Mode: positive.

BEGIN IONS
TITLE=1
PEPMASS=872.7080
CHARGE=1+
86.0982 1
125.0002 3 C2H6O4P+
184.0731 26 C5H15NO4P+
184.8579 2
184.9637 1
185.1685 1
504.3426 1
608.4624 3 C32H67NO7P+
869.9231 8
872.7057 100 precursor
END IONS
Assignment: phosphatidylcholine; PC 42:1; C50H98NO8P; [M+H]+. Only the total of carbons and double bonds is known. Retention 541 s.

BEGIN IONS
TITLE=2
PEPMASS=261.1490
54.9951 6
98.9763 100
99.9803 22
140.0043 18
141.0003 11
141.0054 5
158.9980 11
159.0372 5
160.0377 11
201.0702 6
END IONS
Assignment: Not annotated. Retention 569 s.

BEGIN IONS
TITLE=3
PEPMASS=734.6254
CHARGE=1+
184.0735 11
263.2371 2 C18H31O+
407.3161 6 C25H43O4+
409.3327 3 C25H45O4+
435.3475 22 C27H47O4+
437.3620 25 C27H49O4+
601.5170 30 C39H69O4+ loss of C6H15NO2
629.5486 10 C41H73O4+ loss of C4H11NO2
717.6013 5 C45H81O6+ loss of NH3
734.6251 100 precursor
END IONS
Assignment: Level 3: TG 42:3 | C45H80O6 | [M+NH4]+. Retention 538 s.

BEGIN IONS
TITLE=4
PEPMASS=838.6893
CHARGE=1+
541.4243 10 C35H57O4+
543.4394 5 C35H59O4+
565.4772 4
567.4390 7 C37H59O4+
573.4851 15 C37H65O4+
577.5179 4 C37H69O4+
597.4858 6 C39H65O4+
599.5002 9 C39H67O4+
821.6566 13
838.6865 100 precursor
END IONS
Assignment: The ion is best explained as C53H92NO6+. Retention 559 s.

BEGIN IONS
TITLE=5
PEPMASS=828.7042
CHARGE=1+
531.4376 12
533.4565 6 C34H61O4+
557.4553 5 C36H61O4+
571.4691 7 C37H63O4+
573.4869 10 C37H65O4+
583.4696 4 C38H63O4+
599.5018 11 C39H67O4+
810.6809 4
811.6777 11 C52H91O6+ loss of NH3
828.7037 100 precursor
END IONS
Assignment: [M+NH4]+ of TG 49:5, C52H90O6 (rule-based lipid annotation). Retention 577 s.

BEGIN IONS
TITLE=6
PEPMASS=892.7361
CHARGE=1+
261.2219 6 C18H29O+
577.5171 6 C37H69O4+
593.5125 4 C37H69O5+
595.4703 50 C39H63O4+
597.4853 72 C39H65O4+
599.5007 12 C39H67O4+
619.5250 6
857.7036 8 C57H93O5+ loss of H2O + NH3
875.7099 50 C57H95O6+ loss of NH3
892.7354 100 precursor
END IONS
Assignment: triacylglycerol; TG 54:8; C57H94O6; [M+NH4]+. Sum composition; the individual chains are not resolved. Retention 577 s.

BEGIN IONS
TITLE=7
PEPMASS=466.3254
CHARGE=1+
294.3151 61 C20H40N+ loss of C3H9O6P
312.3260 26 C20H42NO+ loss of C3H7O5P
392.2998 3
448.3203 18 C23H47NO5P+ loss of H2O
466.3307 100 precursor
END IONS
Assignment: Ion C23H49NO6P+, likely [M+H]+ of C23H48NO6P; structure open. Likely class: Glycerophospholipids. Confidence 0.98. Retention 561 s.

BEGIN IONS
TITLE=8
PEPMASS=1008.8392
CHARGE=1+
264.2689 5 C18H34N+
427.3039 3
546.5231 12
564.5343 12 C36H70NO3+
574.5547 2
582.5454 2
592.5648 5 C38H74NO3+
990.8303 100 C60H112NO9+ loss of H2O
1008.8262 58
END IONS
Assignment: Ion C60H114NO10+, likely [M+H]+ of C60H113NO10; structure open. Confidence 0.98. Retention 548 s.
Ranked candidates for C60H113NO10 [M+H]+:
- CCCCCCC=CCCCCCCCCCC(=O)OC1C(OCC(NC(=O)C(O)CCCCCCCCCCCCCCCC)C(O)C=CCCCCCCCCCCCCC)OC(CO)C(O)C1O 0.50
- not listed 0.50

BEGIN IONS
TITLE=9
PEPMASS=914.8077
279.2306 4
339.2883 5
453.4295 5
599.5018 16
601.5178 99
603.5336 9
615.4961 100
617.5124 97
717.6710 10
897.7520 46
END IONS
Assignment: Unknown. Retention 560 s.

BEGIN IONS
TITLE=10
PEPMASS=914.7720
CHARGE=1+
597.4858 5 C39H65O4+
599.5012 9 C39H67O4+
601.5167 27
603.5300 5
615.4944 22
616.5016 4
617.5106 21
879.7399 36 C57H99O6+ loss of H2O + NH3
897.7491 12
914.7736 100 precursor
END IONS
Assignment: C57H100O7, [M+NH4]+: TG 54:5;O or an isomer (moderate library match). Retention 550 s.

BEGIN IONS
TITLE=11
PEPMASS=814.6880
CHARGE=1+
184.0737 7 C9H12O4+•
517.4248 20 C33H57O4+
519.4406 9 C33H59O4+
543.4399 9 C35H59O4+
547.4708 8 C35H63O4+
573.4864 16 C37H65O4+
575.5027 9 C37H67O4+
599.5023 18 C39H67O4+
797.6582 16
814.6873 100 precursor
END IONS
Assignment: Precursor ion composition C51H92NO6+; no structure assigned. Retention 569 s.

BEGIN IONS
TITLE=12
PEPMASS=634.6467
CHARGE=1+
266.2837 13 C18H36N+
268.3002 8 C18H38N+
284.2953 2 C18H38NO+
286.3115 1
368.3881 5 C24H50NO+
616.6368 33 C42H82NO+ loss of H2O
634.6472 100 precursor
END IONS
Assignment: Ion formula C42H84NO2+; adduct and structure open. Confidence 1.00. Retention 536 s.

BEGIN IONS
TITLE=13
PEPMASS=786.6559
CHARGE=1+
184.0734 11
489.3920 13 C31H53O4+
491.4066 6
515.4084 3 C33H55O4+
571.4729 3 C37H63O4+
573.4840 3
597.4841 3
599.5037 12 C39H67O4+ loss of C10H21NO2
769.6340 7 C49H85O6+ loss of NH3
786.6500 100
END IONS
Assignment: triacylglycerol; TG 46:5; C49H84O6; [M+NH4]+. Only the total of carbons and double bonds is known. Retention 549 s.

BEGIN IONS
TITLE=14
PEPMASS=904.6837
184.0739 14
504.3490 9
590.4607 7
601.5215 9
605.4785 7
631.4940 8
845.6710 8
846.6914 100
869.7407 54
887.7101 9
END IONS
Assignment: Unknown. Retention 545 s.

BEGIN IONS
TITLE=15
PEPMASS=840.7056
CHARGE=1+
543.4401 24 C35H59O4+
545.4557 30 C35H61O4+
547.4719 14 C35H63O4+
569.4561 23 C37H61O4+
573.4860 20 C37H65O4+
595.4706 18 C39H63O4+
597.4863 10 C39H65O4+
599.5025 17 C39H67O4+
823.6788 28 C53H91O6+ loss of NH3
840.7030 100 precursor
END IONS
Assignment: triacylglycerol; TG 50:6; C53H90O6; [M+NH4]+. Retention 572 s.

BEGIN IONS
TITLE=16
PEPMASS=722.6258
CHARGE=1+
263.2368 2
265.2529 1
421.3308 29 C26H45O4+
423.3467 54 C26H47O4+
425.3615 22 C26H49O4+
603.5336 68 C39H71O4+ loss of C5H13NO2
705.6024 2
722.6281 100 precursor
END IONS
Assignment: Ion C44H84NO6+, likely [M+NH4]+ of C44H80O6; structure open. Confidence 0.99. Retention 547 s.

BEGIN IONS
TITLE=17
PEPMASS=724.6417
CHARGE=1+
423.3468 52 C26H47O4+
425.3629 40 C26H49O4+
426.4031 2
437.3578 2
451.3769 5 C28H51O4+
577.5186 2
591.5317 2
605.5499 60 C39H73O4+ loss of C5H13NO2
689.6313 5
724.6449 100 precursor
END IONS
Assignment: triacylglycerol; TG 41:1; C44H82O6; [M+NH4]+. Retention 561 s.

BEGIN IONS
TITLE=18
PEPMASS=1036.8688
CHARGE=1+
264.2686 4
265.2528 3
427.3051 12 C24H43O6+
574.5550 10 C38H72NO2+
592.5652 28 C38H74NO3+
610.5760 10 C38H76NO4+
612.5916 3
620.5950 3
1018.8633 100 C62H116NO9+ loss of H2O
1036.8702 54 precursor
END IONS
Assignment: Ion C62H118NO10+, likely [M+H]+ of C62H117NO10; structure open. Confidence 0.96. Retention 563 s.
Ranked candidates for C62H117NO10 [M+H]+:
- CCCCCCC=CCCCCCCCCCC(=O)OC1C(OCC(NC(=O)C(O)CCCCCCCCCCCCCCCCCC)C(O)C=CCCCCCCCCCCCCC)OC(CO)C(O)C1O 0.30
- CCCCCCC=CCCCCCCCCCC(=O)OC1C(OCC(NC(=O)C(O)CCCCCCCCCCCCCCCCCCCC)C(O)C=CCCCCCCCCCCC)OC(CO)C(O)C1O 0.05
- not listed 0.65

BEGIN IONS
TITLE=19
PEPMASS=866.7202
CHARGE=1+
569.4542 36 C37H61O4+
571.4690 51 C37H63O4+
573.4851 17 C37H65O4+
577.5162 6 C37H69O4+
595.4694 36 C39H63O4+
597.4843 19
599.5004 17 C39H67O4+
831.6823 6 C55H91O5+ loss of H2O + NH3
849.6929 41 C55H93O6+ loss of NH3
866.7167 100 precursor
END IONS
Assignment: Level 3: TG 52:7 | C55H92O6 | [M+NH4]+. Retention 574 s.

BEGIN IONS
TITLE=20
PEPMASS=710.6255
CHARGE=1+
265.2530 2
409.3314 71 C25H45O4+
411.3471 52 C25H47O4+
423.3474 2
437.3622 8 C27H49O4+
577.5194 7 C37H69O4+ loss of C6H15NO2
591.5339 2
605.5493 73 C39H73O4+ loss of C4H11NO2
710.6276 100 precursor
END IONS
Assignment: triacylglycerol; TG 40:1; C43H80O6; [M+NH4]+. Retention 554 s.

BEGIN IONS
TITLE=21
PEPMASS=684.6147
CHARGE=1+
383.3151 40 C23H43O4+
411.3484 46 C25H47O4+
439.3693 3
439.4107 2
467.4023 5
467.4277 3
495.4413 4 C31H59O4+ loss of C10H23NO2
579.5128 8
579.5377 28 C37H71O4+ loss of C4H11NO2
684.6124 100 precursor
END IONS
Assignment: [M+NH4]+ of TG 38:0, C41H78O6 (rule-based lipid annotation). Retention 554 s.

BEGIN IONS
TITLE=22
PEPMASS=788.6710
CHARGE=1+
184.0736 88
489.3932 49 C31H53O4+
491.4090 100 C31H55O4+
493.4247 50 C31H57O4+
517.4237 61 C33H57O4+
573.4861 95 C37H65O4+
575.5023 41 C37H67O4+
599.5000 45
601.5164 67 C39H69O4+ loss of C10H21NO2
771.6494 49 C49H87O6+ loss of NH3
END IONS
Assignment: [M+NH4]+ of TG 46:4, C49H86O6 (rule-based lipid annotation). Retention 564 s.

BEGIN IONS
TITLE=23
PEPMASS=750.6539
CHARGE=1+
423.3451 11 C26H47O4+
451.3772 10 C28H51O4+
453.3941 11 C28H53O4+
477.3914 13 C30H53O4+
493.4249 4 C31H57O4+
549.4836 5
575.5029 12 C37H67O4+ loss of C9H21NO2
577.5140 10
631.5630 11 C41H75O4+ loss of C5H13NO2
750.6596 100 precursor
END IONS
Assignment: Ion formula C46H88NO6+; adduct and structure open. Likely class: Glycerolipids. Confidence 1.00. Retention 567 s.

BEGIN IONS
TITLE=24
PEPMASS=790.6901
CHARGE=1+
491.4088 18 C31H55O4+
493.4244 39 C31H57O4+
519.4413 43 C33H59O4+
545.4562 7 C35H61O4+
547.4719 11 C35H63O4+
573.4871 36 C37H65O4+
575.5032 8 C37H67O4+
601.5173 19 C39H69O4+ loss of C10H23NO2
773.6644 8 C49H89O6+ loss of NH3
790.6890 100 precursor
END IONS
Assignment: Level 3: TG 46:3 | C49H88O6 | [M+NH4]+. Retention 571 s.

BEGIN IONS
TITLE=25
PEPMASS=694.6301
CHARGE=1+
311.2565 3
337.2732 4 C21H37O3+
339.2878 27 C21H39O3+
395.3512 27 C25H47O3+
397.3654 6 C25H49O3+
423.3831 5 C27H51O3+
579.5340 15 C37H71O4+ loss of C6H13NO
659.5922 100
677.6097 4 C43H81O5+ loss of NH3
694.6334 48 precursor
END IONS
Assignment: diacylglycerol; DG 18:1_22:1; C43H80O5; [M+NH4]+. Retention 536 s.

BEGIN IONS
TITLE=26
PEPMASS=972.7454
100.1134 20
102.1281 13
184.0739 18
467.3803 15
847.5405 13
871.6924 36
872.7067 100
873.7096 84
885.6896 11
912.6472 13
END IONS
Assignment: Unknown. Retention 568 s.

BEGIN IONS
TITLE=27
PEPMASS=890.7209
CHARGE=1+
571.4707 13 C37H63O4+
575.5035 27 C37H67O4+
577.5189 55 C37H69O4+
591.4975 68 C37H67O5+
593.5125 17 C37H69O5+
595.4687 6
603.5332 10 C39H71O4+
617.5131 100 C39H69O5+
619.5282 12 C39H71O5+
873.7507 36
END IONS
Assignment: Best ion formula, uncertain: C57H96NO6+. Retention 570 s.

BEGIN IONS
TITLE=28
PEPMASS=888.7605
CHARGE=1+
426.4020 10
571.4723 12 C37H63O4+
573.4872 16 C37H65O4+
575.5042 14 C37H67O4+
599.5023 14 C39H67O4+
601.5187 10 C39H69O4+
690.6486 11
691.6494 33
853.7255 94 C55H97O6+ loss of H2O + NH3
888.7493 100
END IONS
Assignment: Ion formula C55H102NO7+; adduct and structure open. Likely class: Glycerolipids. Confidence 0.90. Retention 538 s.

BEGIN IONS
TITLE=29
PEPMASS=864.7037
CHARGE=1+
551.4987 6
565.4820 8 C35H65O5+
567.4396 13 C37H59O4+
569.4572 5 C37H61O4+
577.5167 8 C37H69O4+
591.4966 29 C37H67O5+
597.4852 12 C39H65O4+
599.5027 24 C39H67O4+
847.6948 13
864.7117 100 precursor
END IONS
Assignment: Level 3: TG 52:8 | C55H90O6 | [M+NH4]+. Retention 567 s.

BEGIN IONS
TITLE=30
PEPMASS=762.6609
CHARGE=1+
463.3764 8 C29H51O4+
465.3929 19 C29H53O4+
467.4084 11 C29H55O4+
489.3912 21 C31H53O4+
491.4089 11 C31H55O4+
517.4240 7 C33H57O4+
547.4716 10 C35H63O4+
573.4858 18 C37H65O4+ loss of C10H23NO2
575.5025 19 C37H67O4+ loss of C10H21NO2
762.6545 100 precursor
END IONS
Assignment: [M+NH4]+ of TG 44:3, C47H84O6 (rule-based lipid annotation). Retention 559 s.

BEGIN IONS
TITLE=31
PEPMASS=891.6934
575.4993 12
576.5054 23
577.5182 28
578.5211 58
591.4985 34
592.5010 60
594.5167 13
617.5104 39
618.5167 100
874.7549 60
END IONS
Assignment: Unknown. Retention 572 s.

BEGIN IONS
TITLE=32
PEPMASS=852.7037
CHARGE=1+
555.4409 6 C36H59O4+
578.5219 4
579.4950 3
587.4985 6
595.4739 4 C39H63O4+
597.4819 15
599.4899 3 C38H65NO4+•
770.6396 7 C49H86O6+•
835.6867 8 C54H91O6+ loss of NH3
852.6984 100
END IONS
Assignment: Lipid: TG 51:7 (C54H90O6, [M+NH4]+). Retention 572 s.

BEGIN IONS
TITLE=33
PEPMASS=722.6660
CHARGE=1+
311.2586 2
337.2746 9 C21H37O3+
339.2890 23 C21H39O3+
423.3819 31 C27H51O3+
425.3979 16 C27H53O3+
607.5615 5
687.6260 100 C45H83O4+ loss of H2O + NH3
705.6368 7 C45H85O5+ loss of NH3
722.6627 59 precursor
END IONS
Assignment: Fragments are those of a diacylglycerol. Mass fits DG 42:2, C45H84O5, as [M+NH4]+. Retention 559 s.

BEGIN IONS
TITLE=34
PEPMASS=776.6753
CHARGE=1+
477.3939 10 C30H53O4+
479.4111 15 C30H55O4+
503.4073 6 C32H55O4+
505.4231 6 C32H57O4+
519.4427 8 C33H59O4+
561.4862 5 C36H65O4+
575.5037 11 C37H67O4+
601.5182 9 C39H69O4+ loss of C9H21NO2
661.6105 19 C43H81O4+ loss of C5H9NO2
776.6742 100 precursor
END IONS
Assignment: [M+NH4]+ of TG 45:3, C48H86O6 (rule-based lipid annotation). Retention 569 s.

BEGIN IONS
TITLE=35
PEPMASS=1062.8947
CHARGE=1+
427.3041 5 C24H43O6+
600.5706 7 C40H74NO2+
618.5820 15 C40H76NO3+
620.6005 3
636.5883 4
638.6073 4
644.5975 5 C42H78NO3+
646.6100 5 C42H80NO3+
1044.8796 100 C64H118NO9+ loss of H2O
1062.8845 82 precursor
END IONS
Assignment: Ion C64H120NO10+, likely [M+H]+ of C64H119NO10; structure open. Confidence 0.96. Retention 566 s.
Ranked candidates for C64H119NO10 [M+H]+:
- CCCCCCC=CCCCCCCCCCC(=O)OC1C(OCC(NC(=O)C(O)CCCCCCCCCCC=CCCCCCCCC)C(O)C=CCCCCCCCCCCCCC)OC(CO)C(O)C1O 0.49
- CCCCCCC=CCCCCCCCCCC(=O)OC1C(OCC(NC(=O)C(O)CCCCCCCCCCCCC=CCCCCCCCC)C(O)C=CCCCCCCCCCCC)OC(CO)C(O)C1O 0.14
- not listed 0.37

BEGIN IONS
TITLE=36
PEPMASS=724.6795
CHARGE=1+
339.2895 47 C21H39O3+
425.3985 59 C27H53O3+
689.6419 100 C45H85O4+ loss of H2O + NH3
707.6520 7 C45H87O5+ loss of NH3
724.6801 29 precursor
END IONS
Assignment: DG 18:1_24:0, C45H86O5, [M+NH4]+; diacylglycerol by its class-specific fragments. Retention 577 s.

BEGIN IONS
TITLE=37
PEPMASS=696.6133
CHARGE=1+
265.2525 1
395.3163 5 C24H43O4+
397.3305 41 C24H45O4+
409.3286 3
423.3464 53 C26H47O4+
425.3638 2
577.5182 64 C37H69O4+ loss of C5H13NO2
591.5333 5 C38H71O4+ loss of C4H11NO2
605.5522 2
696.6112 100 precursor
END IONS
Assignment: Ion C42H82NO6+, likely [M+NH4]+ of C42H78O6; structure open. Likely class: Glycerolipids. Confidence 0.98. Retention 543 s.

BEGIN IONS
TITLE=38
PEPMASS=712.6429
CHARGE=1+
239.2357 2
411.3478 21 C25H47O4+
439.3780 61 C27H51O4+
467.4114 13 C29H55O4+
495.4406 12 C31H59O4+
523.4729 11 C33H63O4+ loss of C10H23NO2
551.5017 23 C35H67O4+ loss of C8H19NO2
579.5379 17
677.6359 5
712.6444 100 precursor
END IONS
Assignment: Ion formula C43H86NO6+; adduct and structure open. Confidence 1.00. Retention 569 s.

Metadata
Organism: Mus musculus
Health: diabetic
Enos background: +/+
Genotype: db/db
Material: sciatic nerve
Study: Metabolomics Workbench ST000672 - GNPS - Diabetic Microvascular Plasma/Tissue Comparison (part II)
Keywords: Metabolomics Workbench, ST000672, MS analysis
